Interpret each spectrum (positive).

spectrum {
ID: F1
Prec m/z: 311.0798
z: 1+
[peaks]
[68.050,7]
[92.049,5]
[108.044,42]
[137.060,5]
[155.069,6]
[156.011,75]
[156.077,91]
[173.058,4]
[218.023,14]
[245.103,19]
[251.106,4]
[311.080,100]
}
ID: Sulfadimethoxine, C12H14N4O4S, [M+H]+, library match (level 2). SMILES COc1cc(NS(=O)(=O)c2ccc(N)cc2)nc(OC)n1. RT 3.6 min.
Peaks: 92.049 = C6H6N+; 108.044 = C6H6NO+; 156.011 = C6H6NO2S+; 156.077 = C6H10N3O2+; 218.023 = C6H8N3O4S+ (C6H7N lost); 245.103 = C12H13N4O2+ (H2O2S lost); 311.080 = precursor

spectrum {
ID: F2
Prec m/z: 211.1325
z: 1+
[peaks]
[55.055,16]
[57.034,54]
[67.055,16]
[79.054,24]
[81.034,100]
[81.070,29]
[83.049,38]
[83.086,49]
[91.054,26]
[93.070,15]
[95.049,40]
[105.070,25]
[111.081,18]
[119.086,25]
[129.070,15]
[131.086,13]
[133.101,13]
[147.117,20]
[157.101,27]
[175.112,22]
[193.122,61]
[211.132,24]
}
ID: The ion is C12H19O3+. Estimated probability 1.00. RT 3.6 min.
Ranked candidates for C12H18O3 [M+H]+: 29% 2-furan-octanoic acid, O=C(O)CCCCCCCc1ccco1; 71% not listed
Peaks: 55.055 = C4H7+; 57.034 = C3H5O+; 67.055 = C5H7+; 79.054 = C6H7+; 81.034 = C5H5O+; 81.070 = C6H9+; 83.049 = C5H7O+; 83.086 = C6H11+; 91.054 = C7H7+; 93.070 = C7H9+; 95.049 = C6H7O+; 105.070 = C8H9+; 111.081 = C7H11O+; 119.086 = C9H11+ (C3H8O3 lost); 129.070 = C10H9+ (C2H10O3 lost); 131.086 = C10H11+ (C2H8O3 lost); 133.101 = C10H13+ (C2H6O3 lost); 147.117 = C11H15+ (CH2O2 + H2O lost); 157.101 = C12H13+ (3 H2O lost); 175.112 = C12H15O+ (2 H2O lost); 193.122 = C12H17O2+ (H2O lost); 211.132 = precursor

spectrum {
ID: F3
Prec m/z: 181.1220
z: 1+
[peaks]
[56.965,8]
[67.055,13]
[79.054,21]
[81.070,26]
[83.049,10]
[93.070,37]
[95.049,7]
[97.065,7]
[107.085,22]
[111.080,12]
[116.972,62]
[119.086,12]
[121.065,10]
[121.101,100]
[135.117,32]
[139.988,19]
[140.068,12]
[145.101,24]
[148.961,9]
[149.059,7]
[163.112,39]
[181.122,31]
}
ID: The ion is C11H17O2+. Estimated probability 1.00. RT 3.3 min.
Peaks: 67.055 = C5H7+; 79.054 = C6H7+; 81.070 = C6H9+; 83.049 = C5H7O+ (C6H10O lost); 93.070 = C7H9+ (C4H8O2 lost); 95.049 = C6H7O+ (C5H10O lost); 97.065 = C6H9O+ (C5H8O lost); 107.085 = C8H11+ (C3H6O2 lost); 111.080 = C7H11O+ (C4H6O lost); 119.086 = C9H11+ (C2H6O2 lost); 121.065 = C8H9O+ (C3H8O lost); 121.101 = C9H13+ (C2H4O2 lost); 135.117 = C10H15+ (CH2O2 lost); 145.101 = C11H13+ (2 H2O lost); 163.112 = C11H15O+ (H2O lost); 181.122 = precursor

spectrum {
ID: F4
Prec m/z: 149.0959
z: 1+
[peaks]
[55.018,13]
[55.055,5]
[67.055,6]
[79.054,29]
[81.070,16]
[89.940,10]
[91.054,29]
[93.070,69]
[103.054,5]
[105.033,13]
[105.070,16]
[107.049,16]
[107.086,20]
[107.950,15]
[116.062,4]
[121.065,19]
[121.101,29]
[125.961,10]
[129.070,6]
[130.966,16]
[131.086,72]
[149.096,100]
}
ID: The ion is C10H13O+. Estimated probability 1.00. RT 3.4 min.
Peaks: 55.018 = C3H3O+ (C7H10 lost); 55.055 = C4H7+ (C6H6O lost); 67.055 = C5H7+ (C5H6O lost); 79.054 = C6H7+ (C4H6O lost); 81.070 = C6H9+ (C4H4O lost); 91.054 = C7H7+ (C3H6O lost); 93.070 = C7H9+ (C3H4O lost); 103.054 = C8H7+ (C2H6O lost); 105.033 = C7H5O+ (C3H8 lost); 105.070 = C8H9+ (C2H4O lost); 107.049 = C7H7O+ (C3H6 lost); 107.086 = C8H11+ (C2H2O lost); 121.065 = C8H9O+ (C2H4 lost); 121.101 = C9H13+ (CO lost); 131.086 = C10H11+ (H2O lost); 149.096 = precursor

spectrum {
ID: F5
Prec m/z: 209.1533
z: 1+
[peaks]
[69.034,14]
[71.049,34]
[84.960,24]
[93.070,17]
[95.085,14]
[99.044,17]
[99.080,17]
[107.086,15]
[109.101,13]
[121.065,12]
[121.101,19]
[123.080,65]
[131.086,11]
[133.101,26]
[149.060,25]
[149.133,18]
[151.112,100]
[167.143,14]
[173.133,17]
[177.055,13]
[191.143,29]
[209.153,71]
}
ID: The ion is C13H21O2+. Estimated probability 1.00. RT 3.0 min.
Peaks: 69.034 = C4H5O+; 71.049 = C4H7O+; 93.070 = C7H9+; 95.085 = C7H11+; 99.044 = C5H7O2+; 99.080 = C6H11O+; 107.086 = C8H11+; 109.101 = C8H13+; 121.065 = C8H9O+ (C5H12O lost); 121.101 = C9H13+ (C4H8O2 lost); 123.080 = C8H11O+ (C5H10O lost); 131.086 = C10H11+ (C3H10O2 lost); 133.101 = C10H13+ (C3H8O2 lost); 149.133 = C11H17+ (C2H4O2 lost); 151.112 = C10H15O+ (C3H6O lost); 167.143 = C11H19O+ (C2H2O lost); 173.133 = C13H17+ (2 H2O lost); 191.143 = C13H19O+ (H2O lost); 209.153 = precursor

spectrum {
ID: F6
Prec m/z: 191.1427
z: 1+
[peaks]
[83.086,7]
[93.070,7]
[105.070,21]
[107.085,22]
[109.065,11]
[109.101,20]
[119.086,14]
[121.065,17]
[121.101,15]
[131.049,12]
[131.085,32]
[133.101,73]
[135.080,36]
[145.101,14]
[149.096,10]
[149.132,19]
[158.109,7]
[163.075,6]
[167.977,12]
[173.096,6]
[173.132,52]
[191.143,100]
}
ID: The ion is C13H19O+. Estimated probability 1.00. May be an in-source fragment of F5. RT 3.1 min.
Peaks: 83.086 = C6H11+; 93.070 = C7H9+ (C6H10O lost); 105.070 = C8H9+ (C5H10O lost); 107.085 = C8H11+ (C5H8O lost); 109.065 = C7H9O+ (C6H10 lost); 109.101 = C8H13+ (C5H6O lost); 119.086 = C9H11+ (C4H8O lost); 121.065 = C8H9O+ (C5H10 lost); 121.101 = C9H13+ (C4H6O lost); 131.085 = C10H11+ (C3H8O lost); 133.101 = C10H13+ (C3H6O lost); 135.080 = C9H11O+ (C4H8 lost); 145.101 = C11H13+ (C2H6O lost); 149.096 = C10H13O+ (C3H6 lost); 149.132 = C11H17+ (C2H2O lost); 173.132 = C13H17+ (H2O lost); 191.143 = precursor

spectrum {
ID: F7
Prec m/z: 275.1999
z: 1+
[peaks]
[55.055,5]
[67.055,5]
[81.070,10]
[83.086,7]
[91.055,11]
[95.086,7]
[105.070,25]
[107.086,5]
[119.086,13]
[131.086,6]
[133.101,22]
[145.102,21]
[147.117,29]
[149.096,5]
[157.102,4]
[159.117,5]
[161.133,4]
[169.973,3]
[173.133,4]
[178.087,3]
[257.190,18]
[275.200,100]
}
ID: The ion is C18H27O2+. Estimated probability 1.00. RT 3.5 min.
Peaks: 55.055 = C4H7+; 67.055 = C5H7+; 81.070 = C6H9+; 83.086 = C6H11+; 91.055 = C7H7+; 95.086 = C7H11+; 105.070 = C8H9+; 107.086 = C8H11+; 119.086 = C9H11+; 131.086 = C10H11+; 133.101 = C10H13+; 145.102 = C11H13+; 147.117 = C11H15+; 149.096 = C10H13O+; 157.102 = C12H13+; 159.117 = C12H15+; 161.133 = C12H17+; 173.133 = C13H17+; 257.190 = C18H25O+ (H2O lost); 275.200 = precursor

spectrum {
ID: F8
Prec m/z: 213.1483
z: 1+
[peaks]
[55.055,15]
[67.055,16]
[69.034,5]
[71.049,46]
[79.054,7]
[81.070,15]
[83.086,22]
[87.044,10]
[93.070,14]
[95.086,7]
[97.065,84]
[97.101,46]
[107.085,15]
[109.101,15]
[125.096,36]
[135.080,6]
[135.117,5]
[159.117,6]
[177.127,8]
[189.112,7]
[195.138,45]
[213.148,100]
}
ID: The ion is C12H21O3+. Estimated probability 1.00. RT 3.4 min.
Peaks: 55.055 = C4H7+; 67.055 = C5H7+; 69.034 = C4H5O+; 71.049 = C4H7O+; 79.054 = C6H7+; 81.070 = C6H9+; 83.086 = C6H11+; 87.044 = C4H7O2+; 93.070 = C7H9+; 95.086 = C7H11+; 97.065 = C6H9O+; 97.101 = C7H13+; 107.085 = C8H11+; 109.101 = C8H13+; 125.096 = C8H13O+ (C4H8O2 lost); 135.080 = C9H11O+ (C3H10O2 lost); 135.117 = C10H15+ (C2H6O3 lost); 159.117 = C12H15+ (3 H2O lost); 177.127 = C12H17O+ (2 H2O lost); 195.138 = C12H19O2+ (H2O lost); 213.148 = precursor

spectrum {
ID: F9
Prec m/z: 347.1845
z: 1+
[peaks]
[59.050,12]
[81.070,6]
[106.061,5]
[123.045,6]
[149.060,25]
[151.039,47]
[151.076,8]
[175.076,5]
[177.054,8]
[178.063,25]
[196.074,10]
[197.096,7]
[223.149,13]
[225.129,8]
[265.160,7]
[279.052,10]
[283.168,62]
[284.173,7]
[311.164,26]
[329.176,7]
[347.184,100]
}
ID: The ion is C20H27O5+. Estimated probability 1.00. RT 3.5 min.
Peaks: 59.050 = C3H7O+; 81.070 = C6H9+; 123.045 = C7H7O2+; 149.060 = C9H9O2+; 151.039 = C8H7O3+; 151.076 = C9H11O2+; 175.076 = C11H11O2+; 177.054 = C10H9O3+; 178.063 = C10H10O3+•; 196.074 = C10H12O4+•; 197.096 = C14H13O+; 223.149 = C17H19+; 283.168 = C19H23O2+ (CH2O2 + H2O lost); 311.164 = C20H23O3+ (2 H2O lost); 347.184 = precursor

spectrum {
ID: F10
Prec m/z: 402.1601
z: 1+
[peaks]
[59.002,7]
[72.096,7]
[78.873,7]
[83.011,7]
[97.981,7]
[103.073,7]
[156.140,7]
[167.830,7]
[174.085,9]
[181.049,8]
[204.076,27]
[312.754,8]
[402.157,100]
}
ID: Not annotated. RT 3.1 min.

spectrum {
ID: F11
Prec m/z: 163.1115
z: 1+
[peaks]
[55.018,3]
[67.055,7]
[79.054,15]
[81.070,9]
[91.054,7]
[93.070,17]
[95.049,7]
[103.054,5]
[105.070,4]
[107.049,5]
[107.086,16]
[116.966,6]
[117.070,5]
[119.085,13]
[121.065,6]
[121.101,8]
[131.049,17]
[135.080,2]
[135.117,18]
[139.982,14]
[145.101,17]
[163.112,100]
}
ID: The ion is C11H15O+. Estimated probability 1.00. RT 3.3 min.
Peaks: 55.018 = C3H3O+; 67.055 = C5H7+ (C6H8O lost); 79.054 = C6H7+ (C5H8O lost); 81.070 = C6H9+ (C5H6O lost); 91.054 = C7H7+ (C4H8O lost); 93.070 = C7H9+ (C4H6O lost); 95.049 = C6H7O+ (C5H8 lost); 103.054 = C8H7+ (C3H8O lost); 105.070 = C8H9+ (C3H6O lost); 107.049 = C7H7O+ (C4H8 lost); 107.086 = C8H11+ (C3H4O lost); 117.070 = C9H9+ (C2H6O lost); 119.085 = C9H11+ (C2H4O lost); 121.065 = C8H9O+ (C3H6 lost); 121.101 = C9H13+ (C2H2O lost); 135.080 = C9H11O+ (C2H4 lost); 135.117 = C10H15+ (CO lost); 145.101 = C11H13+ (H2O lost); 163.112 = precursor

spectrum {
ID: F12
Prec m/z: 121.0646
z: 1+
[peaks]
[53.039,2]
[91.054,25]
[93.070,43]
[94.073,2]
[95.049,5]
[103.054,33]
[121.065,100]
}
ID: The ion is C8H9O+. Estimated probability 1.00. RT 3.7 min.
Peaks: 53.039 = C4H5+ (C4H4O lost); 91.054 = C7H7+ (CH2O lost); 93.070 = C7H9+ (CO lost); 95.049 = C6H7O+ (C2H2 lost); 103.054 = C8H7+ (H2O lost); 121.065 = precursor

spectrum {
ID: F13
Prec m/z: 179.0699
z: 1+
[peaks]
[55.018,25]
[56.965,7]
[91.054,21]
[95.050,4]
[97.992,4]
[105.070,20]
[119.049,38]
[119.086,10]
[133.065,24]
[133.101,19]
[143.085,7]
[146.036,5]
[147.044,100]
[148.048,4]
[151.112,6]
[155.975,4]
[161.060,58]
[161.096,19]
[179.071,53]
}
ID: Coniferyl aldehyde, C10H10O3, [M+H]+, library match (level 2). SMILES COc1cc(C=CC=O)ccc1O. RT 3.2 min.
Peaks: 55.018 = C3H3O+; 91.054 = C7H7+ benzyl/tropylium; 95.050 = C6H7O+ (C4H4O2 lost); 105.070 = C8H9+ (C2H2O3 lost); 119.049 = C8H7O+ (C2H4O2 lost); 133.065 = C9H9O+ (CH2O2 lost); 147.044 = C9H7O2+ coumaroyl acylium; 161.060 = C10H9O2+ (H2O lost); 179.071 = precursor

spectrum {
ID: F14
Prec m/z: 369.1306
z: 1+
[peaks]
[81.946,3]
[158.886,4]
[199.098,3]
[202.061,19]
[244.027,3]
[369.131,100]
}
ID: Not annotated. RT 3.0 min.

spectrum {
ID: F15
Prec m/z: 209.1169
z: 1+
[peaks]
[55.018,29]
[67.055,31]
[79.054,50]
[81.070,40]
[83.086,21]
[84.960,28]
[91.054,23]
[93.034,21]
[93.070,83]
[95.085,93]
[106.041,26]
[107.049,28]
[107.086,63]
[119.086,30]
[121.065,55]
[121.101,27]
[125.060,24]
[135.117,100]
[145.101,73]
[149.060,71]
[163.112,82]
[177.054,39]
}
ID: The ion is C12H17O3+. Estimated probability 1.00. RT 3.9 min.
Peaks: 55.018 = C3H3O+; 67.055 = C5H7+; 79.054 = C6H7+; 81.070 = C6H9+; 83.086 = C6H11+; 91.054 = C7H7+; 93.034 = C6H5O+; 93.070 = C7H9+; 95.085 = C7H11+; 106.041 = C7H6O+•; 107.049 = C7H7O+; 107.086 = C8H11+; 119.086 = C9H11+ (C3H6O3 lost); 121.065 = C8H9O+ (C4H8O2 lost); 121.101 = C9H13+ (C3H4O3 lost); 125.060 = C7H9O2+ (C5H8O lost); 135.117 = C10H15+ (C2H2O3 lost); 145.101 = C11H13+ (CH2O2 + H2O lost); 149.060 = C9H9O2+ (C3H8O lost); 163.112 = C11H15O+ (CH2O2 lost)

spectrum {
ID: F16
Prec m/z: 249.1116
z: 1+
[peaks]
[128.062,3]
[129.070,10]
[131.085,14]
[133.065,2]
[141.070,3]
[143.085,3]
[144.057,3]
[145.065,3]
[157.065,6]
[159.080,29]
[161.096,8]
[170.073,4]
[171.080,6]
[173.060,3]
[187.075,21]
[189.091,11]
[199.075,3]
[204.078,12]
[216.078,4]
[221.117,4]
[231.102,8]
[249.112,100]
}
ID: The ion is C14H17O4+. Estimated probability 1.00. RT 3.0 min.
Peaks: 129.070 = C10H9+; 131.085 = C10H11+; 133.065 = C9H9O+; 141.070 = C11H9+; 143.085 = C11H11+; 144.057 = C10H8O+•; 145.065 = C10H9O+; 157.065 = C11H9O+ (C3H8O3 lost); 159.080 = C11H11O+ (C3H6O3 lost); 161.096 = C11H13O+ (C3H4O3 lost); 170.073 = C12H10O+•; 171.080 = C12H11O+ (C2H6O3 lost); 173.060 = C11H9O2+ (C3H8O2 lost); 187.075 = C12H11O2+ (C2H6O2 lost); 189.091 = C12H13O2+ (C2H4O2 lost); 199.075 = C13H11O2+ (CH6O2 lost); 204.078 = C12H12O3+•; 216.078 = C13H12O3+•; 221.117 = C13H17O3+ (CO lost); 231.102 = C14H15O3+ (H2O lost); 249.112 = precursor

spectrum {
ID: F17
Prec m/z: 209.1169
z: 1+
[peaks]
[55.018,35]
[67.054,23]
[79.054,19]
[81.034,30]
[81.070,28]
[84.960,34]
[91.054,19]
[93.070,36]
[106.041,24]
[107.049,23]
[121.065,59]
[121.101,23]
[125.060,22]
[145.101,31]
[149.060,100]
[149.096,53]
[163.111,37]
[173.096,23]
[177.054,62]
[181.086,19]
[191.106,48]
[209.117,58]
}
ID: The ion is C12H17O3+. Estimated probability 0.99. RT 3.3 min.
Peaks: 55.018 = C3H3O+; 67.054 = C5H7+; 79.054 = C6H7+; 81.034 = C5H5O+; 81.070 = C6H9+; 91.054 = C7H7+; 93.070 = C7H9+; 106.041 = C7H6O+•; 107.049 = C7H7O+; 121.065 = C8H9O+ (C4H8O2 lost); 121.101 = C9H13+ (C3H4O3 lost); 125.060 = C7H9O2+ (C5H8O lost); 145.101 = C11H13+ (CH2O2 + H2O lost); 149.060 = C9H9O2+ (C3H8O lost); 149.096 = C10H13O+ (C2H4O2 lost); 163.111 = C11H15O+ (CH2O2 lost); 173.096 = C12H13O+ (2 H2O lost); 181.086 = C10H13O3+ (C2H4 lost); 191.106 = C12H15O2+ (H2O lost); 209.117 = precursor

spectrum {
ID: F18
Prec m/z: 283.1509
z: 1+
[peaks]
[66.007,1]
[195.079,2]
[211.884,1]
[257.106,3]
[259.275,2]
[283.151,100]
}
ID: Unknown. RT 3.5 min.

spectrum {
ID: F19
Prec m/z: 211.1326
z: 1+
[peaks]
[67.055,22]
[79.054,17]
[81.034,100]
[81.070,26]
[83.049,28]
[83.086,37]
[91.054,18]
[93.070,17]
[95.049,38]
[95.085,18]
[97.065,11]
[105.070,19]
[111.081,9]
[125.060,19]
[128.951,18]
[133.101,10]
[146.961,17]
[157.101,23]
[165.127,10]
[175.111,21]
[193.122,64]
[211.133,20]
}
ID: The ion is C12H19O3+. Estimated probability 1.00. RT 2.9 min.
Peaks: 67.055 = C5H7+; 79.054 = C6H7+; 81.034 = C5H5O+; 81.070 = C6H9+; 83.049 = C5H7O+; 83.086 = C6H11+; 91.054 = C7H7+; 93.070 = C7H9+; 95.049 = C6H7O+; 95.085 = C7H11+; 97.065 = C6H9O+; 105.070 = C8H9+; 111.081 = C7H11O+; 125.060 = C7H9O2+ (C5H10O lost); 133.101 = C10H13+ (C2H6O3 lost); 157.101 = C12H13+ (3 H2O lost); 165.127 = C11H17O+ (CH2O2 lost); 175.111 = C12H15O+ (2 H2O lost); 193.122 = C12H17O2+ (H2O lost); 211.133 = precursor

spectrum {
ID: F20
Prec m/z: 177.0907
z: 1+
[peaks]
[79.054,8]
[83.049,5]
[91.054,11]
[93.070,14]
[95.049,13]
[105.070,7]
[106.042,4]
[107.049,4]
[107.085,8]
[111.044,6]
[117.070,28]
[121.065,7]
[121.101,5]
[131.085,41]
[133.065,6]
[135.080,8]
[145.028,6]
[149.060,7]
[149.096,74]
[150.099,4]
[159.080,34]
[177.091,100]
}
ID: The ion is C11H13O2+. Estimated probability 1.00. RT 3.4 min.
Peaks: 79.054 = C6H7+ (C5H6O2 lost); 83.049 = C5H7O+ (C6H6O lost); 91.054 = C7H7+ (C4H6O2 lost); 93.070 = C7H9+ (C4H4O2 lost); 95.049 = C6H7O+ (C5H6O lost); 105.070 = C8H9+ (C3H4O2 lost); 107.049 = C7H7O+ (C4H6O lost); 107.085 = C8H11+ (C3H2O2 lost); 111.044 = C6H7O2+ (C5H6 lost); 117.070 = C9H9+ (C2H4O2 lost); 121.065 = C8H9O+ (C3H4O lost); 121.101 = C9H13+ (C2O2 lost); 131.085 = C10H11+ (CH2O2 lost); 133.065 = C9H9O+ (C2H4O lost); 135.080 = C9H11O+ (C2H2O lost); 149.060 = C9H9O2+ (C2H4 lost); 149.096 = C10H13O+ (CO lost); 159.080 = C11H11O+ (H2O lost); 177.091 = precursor

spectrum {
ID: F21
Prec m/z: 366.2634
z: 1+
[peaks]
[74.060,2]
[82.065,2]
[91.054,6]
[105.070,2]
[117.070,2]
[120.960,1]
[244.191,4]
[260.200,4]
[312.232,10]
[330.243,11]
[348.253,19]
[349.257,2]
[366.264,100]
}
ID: Likely formula C21H35NO4 ([M+H]+, ion C21H36NO4+). Estimated probability 0.91. RT 3.2 min.
Peaks: 74.060 = C3H8NO+; 82.065 = C5H8N+; 91.054 = C7H7+; 105.070 = C8H9+; 117.070 = C9H9+; 244.191 = C13H26NO3+; 260.200 = C17H26NO+; 312.232 = C21H30NO+ (3 H2O lost); 330.243 = C21H32NO2+ (2 H2O lost); 348.253 = C21H34NO3+ (H2O lost); 366.264 = precursor

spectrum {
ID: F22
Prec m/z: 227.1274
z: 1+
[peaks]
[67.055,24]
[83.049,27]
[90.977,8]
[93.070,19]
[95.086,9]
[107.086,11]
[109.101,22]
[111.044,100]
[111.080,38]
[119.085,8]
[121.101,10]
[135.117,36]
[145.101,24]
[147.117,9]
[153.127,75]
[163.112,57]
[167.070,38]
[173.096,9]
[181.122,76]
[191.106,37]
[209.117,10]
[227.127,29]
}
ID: Likely formula C12H18O4 ([M+H]+, ion C12H19O4+). Estimated probability 0.83. RT 3.5 min.
Peaks: 67.055 = C5H7+; 83.049 = C5H7O+; 93.070 = C7H9+; 95.086 = C7H11+; 107.086 = C8H11+; 109.101 = C8H13+; 111.044 = C6H7O2+; 111.080 = C7H11O+; 119.085 = C9H11+; 121.101 = C9H13+; 135.117 = C10H15+ (C2H4O4 lost); 145.101 = C11H13+ (CH6O4 lost); 147.117 = C11H15+ (CH4O4 lost); 153.127 = C10H17O+ (C2H2O3 lost); 163.112 = C11H15O+ (CH2O2 + H2O lost); 167.070 = C9H11O3+ (C3H8O lost); 173.096 = C12H13O+ (3 H2O lost); 181.122 = C11H17O2+ (CH2O2 lost); 191.106 = C12H15O2+ (2 H2O lost); 209.117 = C12H17O3+ (H2O lost); 227.127 = precursor

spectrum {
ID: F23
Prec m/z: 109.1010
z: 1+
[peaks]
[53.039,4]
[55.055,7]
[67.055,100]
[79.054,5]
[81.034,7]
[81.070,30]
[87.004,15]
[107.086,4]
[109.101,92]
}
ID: The ion is C8H13+. Estimated probability 1.00. RT 3.0 min.
Peaks: 53.039 = C4H5+ (C4H8 lost); 55.055 = C4H7+ (C4H6 lost); 67.055 = C5H7+ (C3H6 lost); 79.054 = C6H7+ (C2H6 lost); 81.070 = C6H9+ (C2H4 lost); 109.101 = precursor

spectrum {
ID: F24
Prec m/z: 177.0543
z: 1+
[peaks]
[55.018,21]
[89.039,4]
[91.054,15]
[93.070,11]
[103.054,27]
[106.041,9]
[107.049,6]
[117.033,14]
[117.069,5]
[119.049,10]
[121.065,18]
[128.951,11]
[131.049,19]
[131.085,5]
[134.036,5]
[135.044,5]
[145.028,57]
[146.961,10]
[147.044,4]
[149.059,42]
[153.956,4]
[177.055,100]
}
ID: The ion is C10H9O3+. Possibly formed in the source. Estimated probability 1.00. RT 3.2 min.
Peaks: 55.018 = C3H3O+; 89.039 = C7H5+ (C3H4O3 lost); 91.054 = C7H7+ (C3H2O3 lost); 93.070 = C7H9+ (C3O3 lost); 103.054 = C8H7+ (C2H2O3 lost); 106.041 = C7H6O+•; 107.049 = C7H7O+ (C3H2O2 lost); 117.033 = C8H5O+ (C2H4O2 lost); 119.049 = C8H7O+ (C2H2O2 lost); 121.065 = C8H9O+ (C2O2 lost); 131.049 = C9H7O+ (CH2O2 lost); 135.044 = C8H7O2+ (C2H2O lost); 145.028 = C9H5O2+ (CH4O lost); 147.044 = C9H7O2+ (CH2O lost); 149.059 = C9H9O2+ (CO lost); 177.055 = precursor

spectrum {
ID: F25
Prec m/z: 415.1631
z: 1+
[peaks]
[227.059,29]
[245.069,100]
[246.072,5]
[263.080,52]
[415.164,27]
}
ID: No annotation. RT 3.3 min.

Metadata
Mass spectrometer: Q Exactive
Preparation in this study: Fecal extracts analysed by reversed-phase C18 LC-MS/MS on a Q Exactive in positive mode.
Run type: medium control
Project: ONR Primary - Rat - fecal
